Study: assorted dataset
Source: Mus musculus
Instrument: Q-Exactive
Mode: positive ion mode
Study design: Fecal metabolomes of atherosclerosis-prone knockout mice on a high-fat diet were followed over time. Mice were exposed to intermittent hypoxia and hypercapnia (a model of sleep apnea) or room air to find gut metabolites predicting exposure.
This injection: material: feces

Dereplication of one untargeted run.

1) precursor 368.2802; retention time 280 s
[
60.081 (15) = C3H10N+
67.055 (3)
69.070 (4)
81.070 (6) = C6H9+
85.029 (100) = C4H5O2+
86.032 (4)
95.086 (5) = C7H11+
109.102 (5) = C8H13+
123.117 (4) = C9H15+
133.102 (3)
144.102 (3)
189.164 (5) = C14H21+
350.269 (3)
368.280 (39) = precursor
]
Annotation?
Level 3: CAR 14:2 | C21H37NO4 | [M+H]+. Double-bond position and branching are not determined.

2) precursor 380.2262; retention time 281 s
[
69.070 (34) = C5H9+
75.027 (83) = C3H7S+
85.029 (31) = C4H5O2+
92.053 (29) = C3H10NS+
111.117 (13) = C8H15+
123.117 (12) = C9H15+
139.112 (20) = C9H15O+
151.076 (100) = C9H11O2+
191.107 (37) = C12H15O2+
230.158 (78) = C12H24NOS+
231.161 (11)
242.158 (14) = C13H24NOS+
271.170 (11) = C18H23O2+
380.226 (15) = precursor
]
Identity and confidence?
Likely formula C21H33NO3S ([M+H]+, ion C21H34NO3S+).
Ranked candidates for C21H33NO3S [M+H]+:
- CSCCNC(=O)C(C)CCCC1(C)CCc2cc(O)c(C)c(C)c2O1 (in silico), p=21%
- not listed, p=79%

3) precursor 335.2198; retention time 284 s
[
69.070 (2) = C5H9+
81.070 (3) = C6H9+
93.070 (2) = C7H9+
95.086 (3) = C7H11+
105.070 (2) = C8H9+
107.086 (2) = C8H11+
109.102 (2) = C8H13+
119.086 (2) = C9H11+
121.102 (2) = C9H13+
133.102 (2) = C10H13+
135.117 (2) = C10H15+
195.100 (2) = C9H16NaO3+
225.110 (2) = C10H18NaO4+
335.220 (100) = precursor
]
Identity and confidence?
Tentative composition C18H32NaO4+.

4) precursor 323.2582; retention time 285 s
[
69.070 (62) = C5H9+
81.070 (70) = C6H9+
83.086 (46) = C6H11+
95.049 (80) = C6H7O+
95.086 (100) = C7H11+
107.086 (54) = C8H11+
109.102 (58) = C8H13+
121.102 (51) = C9H13+
137.097 (66) = C9H13O+
149.133 (45) = C11H17+
165.091 (43) = C10H13O2+
275.201 (37) = C18H27O2+ (loss of C2H8O)
305.248 (52) = C20H33O2+ (loss of H2O)
323.258 (67) = precursor
]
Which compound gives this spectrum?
Composition C20H35O3+; not identified further.

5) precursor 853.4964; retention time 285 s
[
69.034 (8) = C4H5O+
81.034 (21) = C5H5O+
85.029 (10) = C4H5O2+
95.086 (8) = C7H11+
97.029 (27) = C5H5O2+
99.044 (9) = C5H7O2+
109.029 (100) = C6H5O2+
109.102 (7) = C8H13+
110.032 (6)
127.040 (91) = C6H7O3+
169.050 (18) = C8H9O4+
187.061 (52) = C8H11O5+
229.071 (13) = C10H13O6+
247.082 (23) = C10H15O7+
]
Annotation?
Likely formula C45H72O15 ([M+H]+, ion C45H73O15+).

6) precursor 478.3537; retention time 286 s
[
81.070 (8) = C6H9+
90.055 (12)
95.086 (8) = C7H11+
107.086 (9) = C8H11+
109.102 (12) = C8H13+
125.097 (9) = C8H13O+
133.102 (12) = C10H13+
143.107 (21) = C8H15O2+
151.076 (62) = C9H11O2+
159.117 (8) = C12H15+
191.107 (100) = C12H15O2+
192.111 (14)
201.165 (8) = C15H21+
205.123 (9) = C13H17O2+
]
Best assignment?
Composition C28H48NO5+; not identified further.

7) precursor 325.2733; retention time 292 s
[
67.055 (35) = C5H7+
69.070 (55) = C5H9+
81.070 (86) = C6H9+
83.086 (55) = C6H11+
93.070 (48) = C7H9+
95.086 (100) = C7H11+
97.101 (40) = C7H13+
107.086 (47) = C8H11+
109.102 (68) = C8H13+
121.102 (41) = C9H13+
123.117 (46) = C9H15+
135.117 (45) = C10H15+
149.133 (52) = C11H17+
295.227 (43)
]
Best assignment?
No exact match. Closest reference: FA 18:1;O2 ([M+H-H2O]+ 297.2424), shifted by +28.0313 (+C2H4). (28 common, 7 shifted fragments) That gives C20H37O3+. Suggests C2H4 more (chain two carbons longer, or two methyls). The link is tentative.

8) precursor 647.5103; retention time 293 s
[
67.055 (19) = C5H7+
81.070 (35) = C6H9+
95.086 (38) = C7H11+
109.102 (27) = C8H13+
121.102 (12) = C9H13+
123.117 (17) = C9H15+
135.117 (11) = C10H15+
161.133 (9) = C12H17+
243.211 (10) = C18H27+
261.222 (26) = C18H29O+
279.232 (100) = C18H31O2+
280.236 (22)
297.243 (46) = C18H33O3+
298.246 (9)
]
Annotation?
Composition C36H71O9+; not identified further. This ion alone may not settle the call.

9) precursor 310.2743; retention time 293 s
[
67.055 (37) = C5H7+
69.070 (20) = C5H9+
81.070 (100) = C6H9+
83.086 (17) = C6H11+
86.060 (22)
93.070 (24) = C7H9+
95.086 (83) = C7H11+
107.086 (21) = C8H11+
109.102 (42) = C8H13+
119.086 (15) = C9H11+
121.102 (28) = C9H13+
123.117 (22) = C9H15+
135.117 (20) = C10H15+
292.264 (16) = C19H34NO+ (loss of H2O)
]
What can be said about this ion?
Composition C19H36NO2+; not identified further.

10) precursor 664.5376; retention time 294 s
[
67.055 (18) = C5H7+
81.070 (30) = C6H9+
95.086 (39) = C7H11+
107.086 (11) = C8H11+
109.102 (25) = C8H13+
121.102 (15) = C9H13+
123.117 (15) = C9H15+
135.117 (11) = C10H15+
243.211 (11) = C18H27+
261.222 (25) = C18H29O+
279.232 (100) = C18H31O2+
280.236 (19)
297.243 (61) = C18H33O3+
298.246 (12)
]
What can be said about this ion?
Likely formula C36H70O9 ([M+NH4]+, ion C36H74NO9+).

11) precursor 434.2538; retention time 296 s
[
67.055 (69) = C5H7+
79.055 (69) = C6H7+
81.070 (88) = C6H9+
91.054 (100) = C7H7+
93.070 (78) = C7H9+
95.086 (69) = C7H11+
105.070 (65) = C8H9+
113.000 (60)
117.070 (65) = C9H9+
119.086 (73) = C9H11+
131.086 (90) = C10H11+
145.102 (58) = C11H13+
169.026 (63)
198.113 (76) = C10H16NO3+
]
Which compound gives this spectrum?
Likely formula C24H35NO6 ([M+H]+, ion C24H36NO6+).

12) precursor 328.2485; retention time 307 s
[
67.055 (57) = C5H7+
69.070 (26) = C5H9+
81.070 (100) = C6H9+
93.070 (24) = C7H9+
95.086 (97) = C7H11+
97.101 (23) = C7H13+
107.086 (23) = C8H11+
109.101 (71) = C8H13+
121.102 (34) = C9H13+
123.117 (32) = C9H15+
125.097 (62) = C8H13O+
135.117 (24) = C10H15+
261.222 (24)
279.232 (46)
]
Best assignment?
Composition C18H34NO4+; not identified further.
